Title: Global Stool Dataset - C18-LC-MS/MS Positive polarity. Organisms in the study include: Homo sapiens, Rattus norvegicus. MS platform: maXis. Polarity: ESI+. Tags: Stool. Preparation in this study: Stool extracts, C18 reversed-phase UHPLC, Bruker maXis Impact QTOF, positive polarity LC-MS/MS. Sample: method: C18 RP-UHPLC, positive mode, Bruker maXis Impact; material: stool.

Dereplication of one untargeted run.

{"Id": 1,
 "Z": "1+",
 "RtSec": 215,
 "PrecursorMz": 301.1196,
 "ms2": [[286.0752,0.11],[285.0876,0.42,"C15H13N2O4+ (CH4 lost)"],[267.0790,0.12],[255.1164,0.04],[240.0675,0.04],[239.0799,0.10,"C14H11N2O2+ (C2H6O2 lost)"],[212.0688,0.05,"C13H10NO2+ (C3H7NO2 lost)"],[165.0688,0.04,"C13H9+ (C3H8N2O4 lost)"],[150.0539,0.14,"C8H8NO2+ (C8H9NO2 lost)"],[143.1182,0.08],[136.0383,0.12,"C7H6NO2+ (C9H11NO2 lost)"],[122.0608,0.06,"C7H8NO+ (C9H9NO3 lost)"],[121.0845,0.15],[120.0808,1.00,"C8H10N+ (C8H7NO4 lost)"],[118.0597,0.05],[108.0461,0.07],[103.0544,0.19,"C8H7+ (C8H10N2O4 lost)"]]}
Annotation: C16H17N2O4+; most likely C16H16N2O4 as [M+H]+. No structure assigned.
Possible structures for C16H16N2O4 [M+H]+ (probability): NC(Cc1ccccc1)C(=O)Nc1ccc(O)c(C(=O)O)c1 (in silico): 0.11 | other: 0.89

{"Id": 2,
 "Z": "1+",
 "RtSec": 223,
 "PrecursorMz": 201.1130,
 "ms2": [[183.1013,0.13,"C10H15O3+ (H2O lost)"],[165.0914,0.20,"C10H13O2+ (2 H2O lost)"],[147.0805,0.08,"C10H11O+ (3 H2O lost)"],[138.1025,0.10],[137.0965,0.94,"C9H13O+ (CH2O2 + H2O lost)"],[124.0841,0.12],[123.0814,1.00,"C8H11O+ (C2H6O3 lost)"],[122.0726,0.23],[121.0653,0.07,"C8H9O+ (C2H8O3 lost)"],[120.0879,0.07],[119.0846,0.39,"C9H11+ (CH6O4 lost)"],[117.0695,0.10,"C9H9+ (CH8O4 lost)"],[115.0570,0.07],[113.0579,0.17],[110.1064,0.12],[110.0689,0.09],[109.1017,0.50,"C8H13+ (C2H4O4 lost)"],[109.0656,0.56,"C7H9O+ (C3H8O3 lost)"],[108.0557,0.24],[107.0484,0.13,"C7H7O+ (C3H10O3 lost)"],[106.0783,0.07],[105.0697,0.30,"C8H9+ (C2H8O4 lost)"],[99.0817,0.11],[95.0859,0.57,"C7H11+ (C3H6O4 lost)"],[95.0488,0.09,"C6H7O+ (C4H10O3 lost)"],[94.0409,0.10],[93.0701,0.09,"C7H9+ (C3H8O4 lost)"],[91.0546,0.14,"C7H7+ (C3H10O4 lost)"]]}
Annotation: Composition C10H17O4+; not identified further.

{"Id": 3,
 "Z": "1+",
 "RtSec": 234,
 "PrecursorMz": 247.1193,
 "ms2": [[188.0898,0.13],[187.0866,1.00,"C11H11N2O+ (CH4N2O lost)"],[160.0948,0.08],[159.0914,0.93,"C10H11N2+ (C2H4N2O2 lost)"],[144.0701,0.04],[132.0815,0.07,"C9H10N+ (C3H5N3O2 lost)"]]}
Annotation: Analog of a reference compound (Nc1nc(O)c(Cc2c[nH]c3ccccc23)o1); mass difference +17.0265, +H3N. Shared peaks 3, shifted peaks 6. Ion formula C12H15N4O2+. The formula is firmer than the structure.

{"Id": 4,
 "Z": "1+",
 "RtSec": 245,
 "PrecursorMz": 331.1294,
 "ms2": [[331.1295,0.14,"precursor"],[314.1215,0.18],[313.1183,1.00,"C17H17N2O4+ (H2O lost)"],[296.1090,0.05],[295.1082,0.36,"C17H15N2O3+ (2 H2O lost)"],[285.1235,0.08,"C16H17N2O3+ (CH2O2 lost)"],[269.1205,0.05],[257.1293,0.07,"C15H17N2O2+ (C2H2O3 lost)"],[253.0954,0.07,"C15H13N2O2+ (C2H6O3 lost)"],[226.1096,0.07],[225.1013,0.11,"C14H13N2O+ (C3H6O4 lost)"],[212.0928,0.04,"C10H14NO4+ (C7H5NO lost)"],[194.0802,0.07,"C10H12NO3+ (C7H7NO2 lost)"],[184.0447,0.04],[168.1019,0.08,"C9H14NO2+ (C8H5NO3 lost)"],[150.0897,0.04,"C9H12NO+ (C8H7NO4 lost)"],[149.0610,0.04],[146.0233,0.06],[118.0282,0.04,"C7H4NO+"],[108.0812,0.26,"C7H10N+"]]}
Annotation: C17H19N2O5+; most likely C17H18N2O5 as [M+H]+. No structure assigned.

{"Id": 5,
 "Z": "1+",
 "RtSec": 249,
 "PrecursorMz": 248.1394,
 "ms2": [[231.1117,0.09,"C13H15N2O2+ (NH3 lost)"],[190.1029,0.11],[189.1024,1.00,"C11H13N2O+ (C2H5NO lost)"],[188.1167,0.16,"C11H14N3+ (C2H4O2 lost)"],[187.0840,0.06],[178.1037,0.04],[177.1017,0.14,"C10H13N2O+ (C3H5NO lost)"],[176.0931,0.15],[161.1060,0.48,"C10H13N2+ (C3H5NO2 lost)"],[160.0983,0.07],[159.0903,0.11,"C10H11N2+ (C3H7NO2 lost)"],[158.0807,0.05],[148.0899,0.04],[147.0913,0.29,"C9H11N2+ (C4H7NO2 lost)"],[146.0841,0.17]]}
Annotation: C13H18N3O2+; most likely C13H17N3O2 as [M+H]+. No structure assigned.

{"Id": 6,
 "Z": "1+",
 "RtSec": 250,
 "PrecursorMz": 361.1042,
 "ms2": [[181.0680,0.06],[180.0656,0.56,"C9H10NO3+ (C8H7NO4 lost)"],[163.0576,0.09],[162.0555,1.00,"C9H8NO2+ (C8H9NO5 lost)"],[134.0602,0.11,"C8H8NO+"],[106.0662,0.07,"C7H8N+"]]}
Annotation: C17H17N2O7+; most likely C17H16N2O7 as [M+H]+. No structure assigned.

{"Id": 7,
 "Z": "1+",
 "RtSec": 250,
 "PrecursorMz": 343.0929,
 "ms2": [[343.0917,0.10,"precursor"],[326.0849,0.18],[325.0818,0.60,"C17H13N2O5+ (H2O lost)"],[308.0732,0.29],[307.0714,1.00,"C17H11N2O4+ (2 H2O lost)"],[279.0753,0.06,"C16H11N2O3+ (CH2O2 + H2O lost)"],[251.0854,0.04],[223.0883,0.06],[172.0392,0.32,"C10H6NO2+ (C7H9NO4 lost)"],[164.1073,0.04],[162.0554,0.10,"C9H8NO2+ (C8H7NO4 lost)"],[160.0399,0.06,"C9H6NO2+ (C8H9NO4 lost)"],[148.0401,0.04,"C8H6NO2+ (C9H9NO4 lost)"],[147.0625,0.05],[146.0594,0.40,"C9H8NO+ (C8H7NO5 lost)"],[146.0235,0.06],[145.0493,0.05,"C6H9O4+ (C11H6N2O2 lost)"],[132.0440,0.05,"C8H6NO+"],[120.0438,0.04,"C7H6NO+"]]}
Annotation: C17H15N2O6+; most likely C17H14N2O6 as [M+H]+. No structure assigned.

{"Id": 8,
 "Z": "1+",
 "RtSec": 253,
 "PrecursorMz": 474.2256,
 "ms2": [[318.1167,0.23],[317.1140,1.00],[300.1062,0.17],[299.1039,0.95],[281.0928,0.10,"C16H13N2O3+ (C8H19NO4 lost)"]]}
Annotation: Composition C24H32N3O7+; not identified further.

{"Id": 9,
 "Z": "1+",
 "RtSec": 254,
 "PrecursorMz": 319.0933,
 "ms2": [[319.0930,0.22,"precursor"],[302.0840,0.14],[301.0825,1.00,"C15H13N2O5+ (H2O lost)"],[284.0759,0.13],[283.0702,0.78,"C15H11N2O4+ (2 H2O lost)"],[275.0858,0.07],[273.0880,0.15,"C14H13N2O4+ (CH2O2 lost)"],[256.0849,0.15],[255.0752,0.87,"C14H11N2O3+ (CH2O2 + H2O lost)"],[242.0686,0.09],[241.0616,0.13,"C13H9N2O3+ (C2H6O3 lost)"],[239.0790,0.09],[229.0521,0.07],[228.0838,0.08],[227.0830,0.32],[225.1009,0.07],[213.0678,0.14],[211.0862,0.09,"C13H11N2O+ (C2H4O5 lost)"],[199.0848,0.20,"C12H11N2O+ (C3H4O5 lost)"],[196.0948,0.08],[195.0672,0.06],[185.0709,0.15,"C11H9N2O+ (C4H6O5 lost)"],[159.0895,0.07],[149.0565,0.08,"C4H9N2O4+ (C11H6O2 lost)"],[142.0465,0.10],[136.0389,0.08,"C7H6NO2+ (C8H9NO4 lost)"],[123.0436,0.10,"C7H7O2+ (C8H8N2O4 lost)"],[91.0605,0.06]]}
Annotation: C15H15N2O6+; most likely C15H14N2O6 as [M+H]+. No structure assigned.

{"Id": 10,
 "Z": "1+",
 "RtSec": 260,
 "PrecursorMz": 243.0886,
 "ms2": [[243.0878,0.49,"precursor"],[217.0798,0.06],[216.0773,0.42,"C11H10N3O2+ (HCN lost)"],[200.0817,0.13,"C11H10N3O+ (HNCO lost)"],[199.0695,0.13],[198.0668,1.00,"C11H8N3O+ (CH3NO lost)"],[173.0900,0.13],[172.0875,0.98,"C10H10N3+ (C2HNO2 lost)"],[170.0715,0.33,"C10H8N3+ (C2H3NO2 lost)"],[157.0650,0.07],[145.0765,0.30,"C9H9N2+ (C3H2N2O2 lost)"],[130.0655,0.11,"C9H8N+ (C3H3N3O2 lost)"],[118.0653,0.06,"C8H8N+ (C4H3N3O2 lost)"],[116.0504,0.04],[103.0553,0.09,"C8H7+ (C4H4N4O2 lost)"]]}
Annotation: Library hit: lumichrome; C12H10N4O2; [M+H]+; Cc1cc2nc3nc(O)nc(O)c3nc2cc1C.

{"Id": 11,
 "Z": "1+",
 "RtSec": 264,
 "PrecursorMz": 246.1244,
 "ms2": [[188.0896,0.15],[187.0872,1.00,"C11H11N2O+ (C2H5NO lost)"],[160.0946,0.13],[159.0918,0.84,"C10H11N2+ (C3H5NO2 lost)"],[155.0509,0.05],[144.0680,0.04],[132.0805,0.06,"C9H10N+ (C4H6N2O2 lost)"],[118.0645,0.06,"C8H8N+ (C5H8N2O2 lost)"]]}
Annotation: C13H16N3O2+; most likely C13H15N3O2 as [M+H]+. No structure assigned.
Possible structures for C13H15N3O2 [M+H]+ (probability): N-(1,5-dimethyl-2-oxo-3H-1,4-benzodiazepin-3-yl)acetamide, CC(=O)NC1N=C(C)c2ccccc2N(C)C1=O: 0.04 | CC(=O)NC1CC2C(=O)Nc3ccccc3N2C1: 0.04 | 4-Acetamidoantipyrine, CC(=O)Nc1c(C)n(C)n(-c2ccccc2)c1=O: 0.03 | other: 0.89

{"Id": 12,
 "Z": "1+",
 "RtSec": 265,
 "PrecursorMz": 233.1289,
 "ms2": [[233.1271,0.12,"precursor"],[216.1160,0.07],[215.1183,0.35,"C13H15N2O+ (H2O lost)"],[204.1255,0.12],[203.1160,0.52,"C12H15N2O+ (CH2O lost)"],[202.1528,0.06],[202.1099,1.00],[201.1042,0.08],[197.1101,0.07],[188.1275,0.14],[187.9280,0.06],[187.1214,0.46,"C12H15N2+ (CH2O2 lost)"],[187.0871,0.12,"C11H11N2O+ (C2H6O lost)"],[186.1154,0.75],[174.1118,0.26],[173.1080,0.38,"C11H13N2+ (C2H4O2 lost)"],[172.0999,0.25],[171.0900,0.21,"C11H11N2+ (C2H6O2 lost)"],[170.0838,0.08],[161.1334,0.08,"C12H17+ (CN2O2 lost)"],[154.0027,0.06],[148.9728,0.07],[148.0922,0.06],[146.0766,0.06],[145.0849,0.09],[132.0784,0.06],[103.0563,0.06],[70.0904,0.06]]}
Annotation: C13H17N2O2+; most likely C13H16N2O2 as [M+H]+. No structure assigned.
Possible structures for C13H16N2O2 [M+H]+ (probability): Cc1cc2nc(C)c(C(O)CO)nc2cc1C (in silico): 0.13 | other: 0.87

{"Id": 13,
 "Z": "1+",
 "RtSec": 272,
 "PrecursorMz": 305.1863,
 "ms2": [[245.1646,0.16,"C15H21N2O+ (C2H4O2 lost)"],[181.1044,0.15],[180.1016,1.00,"C10H14NO2+ (C7H11NO lost)"],[168.1005,0.05,"C9H14NO2+ (C8H11NO lost)"],[167.0919,0.06],[166.0854,0.14,"C9H12NO2+ (C8H13NO lost)"],[162.0916,0.09,"C10H12NO+ (C7H13NO2 lost)"],[138.0919,0.14,"C8H12NO+ (C9H13NO2 lost)"],[124.0759,0.24,"C7H10NO+ (C10H15NO2 lost)"],[122.0955,0.06,"C8H12N+ (C9H13NO3 lost)"],[121.0884,0.11],[120.0813,0.15,"C8H10N+ (C9H15NO3 lost)"],[108.0806,0.12,"C7H10N+ (C10H15NO3 lost)"],[95.0875,0.06]]}
Annotation: Composition C17H25N2O3+; not identified further.

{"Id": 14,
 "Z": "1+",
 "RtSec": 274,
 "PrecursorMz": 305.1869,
 "ms2": [[245.1656,0.15,"C15H21N2O+ (C2H4O2 lost)"],[181.1043,0.12],[180.1018,1.00,"C10H14NO2+ (C7H11NO lost)"],[167.0918,0.04],[166.0860,0.21,"C9H12NO2+ (C8H13NO lost)"],[162.0912,0.08,"C10H12NO+ (C7H13NO2 lost)"],[138.0915,0.21,"C8H12NO+ (C9H13NO2 lost)"],[124.0758,0.14,"C7H10NO+ (C10H15NO2 lost)"],[121.0884,0.10],[120.0804,0.10,"C8H10N+ (C9H15NO3 lost)"],[108.0807,0.16,"C7H10N+ (C10H15NO3 lost)"]]}
Annotation: Composition C17H25N2O3+; not identified further.

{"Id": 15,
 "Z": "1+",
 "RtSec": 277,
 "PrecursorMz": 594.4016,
 "ms2": [[594.4025,1.00,"precursor"],[578.3939,0.02],[577.3942,0.08],[576.3920,0.24,"C33H54NO7+ (H2O lost)"],[559.3790,0.02],[558.3787,0.04,"C33H52NO6+ (2 H2O lost)"],[255.2118,0.02,"C19H27+"],[166.1219,0.01,"C10H16NO+"],[163.1310,0.01],[162.1276,0.13,"C11H16N+"],[140.1070,0.06,"C8H14NO+"]]}
Annotation: C33H56NO8+; most likely C33H55NO8 as [M+H]+. No structure assigned.

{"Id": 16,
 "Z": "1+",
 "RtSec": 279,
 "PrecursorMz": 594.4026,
 "ms2": [[594.4027,1.00,"precursor"],[578.3961,0.02],[577.3939,0.08],[576.3903,0.21,"C33H54NO7+ (H2O lost)"],[559.3806,0.02],[558.3795,0.04,"C33H52NO6+ (2 H2O lost)"],[255.2105,0.02,"C19H27+"],[166.1223,0.01,"C10H16NO+"],[163.1314,0.02],[162.1275,0.12,"C11H16N+"],[161.1331,0.01,"C12H17+"],[140.1068,0.06,"C8H14NO+"]]}
Annotation: C33H56NO8+; most likely C33H55NO8 as [M+H]+. No structure assigned.

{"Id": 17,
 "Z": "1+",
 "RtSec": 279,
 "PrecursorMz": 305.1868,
 "ms2": [[246.1685,0.04],[245.1650,0.20,"C15H21N2O+ (C2H4O2 lost)"],[181.1042,0.12],[180.1019,1.00,"C10H14NO2+ (C7H11NO lost)"],[167.0926,0.05],[166.0862,0.16,"C9H12NO2+ (C8H13NO lost)"],[162.0917,0.11,"C10H12NO+ (C7H13NO2 lost)"],[138.0911,0.25,"C8H12NO+ (C9H13NO2 lost)"],[124.0757,0.15,"C7H10NO+ (C10H15NO2 lost)"],[121.0880,0.10],[120.0815,0.12,"C8H10N+ (C9H15NO3 lost)"],[108.0810,0.15,"C7H10N+ (C10H15NO3 lost)"]]}
Annotation: Composition C17H25N2O3+; not identified further.

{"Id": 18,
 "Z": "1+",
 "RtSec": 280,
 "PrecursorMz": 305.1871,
 "ms2": [[245.1649,0.18,"C15H21N2O+ (C2H4O2 lost)"],[217.1697,0.04,"C14H21N2+ (C3H4O3 lost)"],[181.1045,0.13],[180.1022,1.00,"C10H14NO2+ (C7H11NO lost)"],[167.0925,0.04],[166.0860,0.18,"C9H12NO2+ (C8H13NO lost)"],[162.0907,0.09,"C10H12NO+ (C7H13NO2 lost)"],[138.0918,0.23,"C8H12NO+ (C9H13NO2 lost)"],[124.0754,0.21,"C7H10NO+ (C10H15NO2 lost)"],[122.0954,0.04,"C8H12N+ (C9H13NO3 lost)"],[121.0888,0.11],[120.0811,0.13,"C8H10N+ (C9H15NO3 lost)"],[108.0808,0.21,"C7H10N+ (C10H15NO3 lost)"]]}
Annotation: Composition C17H25N2O3+; not identified further.

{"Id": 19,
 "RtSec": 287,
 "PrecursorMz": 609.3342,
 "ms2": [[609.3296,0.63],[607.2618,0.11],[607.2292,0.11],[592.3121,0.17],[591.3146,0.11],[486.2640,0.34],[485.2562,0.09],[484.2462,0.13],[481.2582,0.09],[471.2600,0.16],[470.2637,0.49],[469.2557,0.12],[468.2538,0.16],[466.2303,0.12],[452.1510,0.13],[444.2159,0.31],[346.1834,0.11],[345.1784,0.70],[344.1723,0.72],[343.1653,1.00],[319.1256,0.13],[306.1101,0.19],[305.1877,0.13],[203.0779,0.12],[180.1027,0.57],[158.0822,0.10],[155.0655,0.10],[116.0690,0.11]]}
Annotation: Unassigned.

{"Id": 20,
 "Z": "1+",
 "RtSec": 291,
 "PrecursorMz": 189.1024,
 "ms2": [[189.1027,1.00,"precursor"],[174.0791,0.04],[173.0701,0.05,"C10H9N2O+ (CH4 lost)"],[171.0917,0.08,"C11H11N2+ (H2O lost)"],[162.1099,0.11],[161.1070,0.87,"C10H13N2+ (CO lost)"],[160.0993,0.07],[159.0889,0.07],[147.0898,0.32],[146.0821,0.37],[145.0777,0.21],[132.0701,0.05],[131.0667,0.07],[130.0643,0.06,"C9H8N+ (C2H5NO lost)"],[121.0842,0.10],[120.0813,0.36,"C8H10N+ (C3H3NO lost)"],[103.0549,0.06,"C8H7+ (C3H6N2O lost)"],[93.0698,0.03,"C7H9+ (C4H4N2O lost)"],[91.0546,0.06,"C7H7+ (C4H6N2O lost)"]]}
Annotation: C11H13N2O+; most likely C11H12N2O as [M+H]+. No structure assigned.
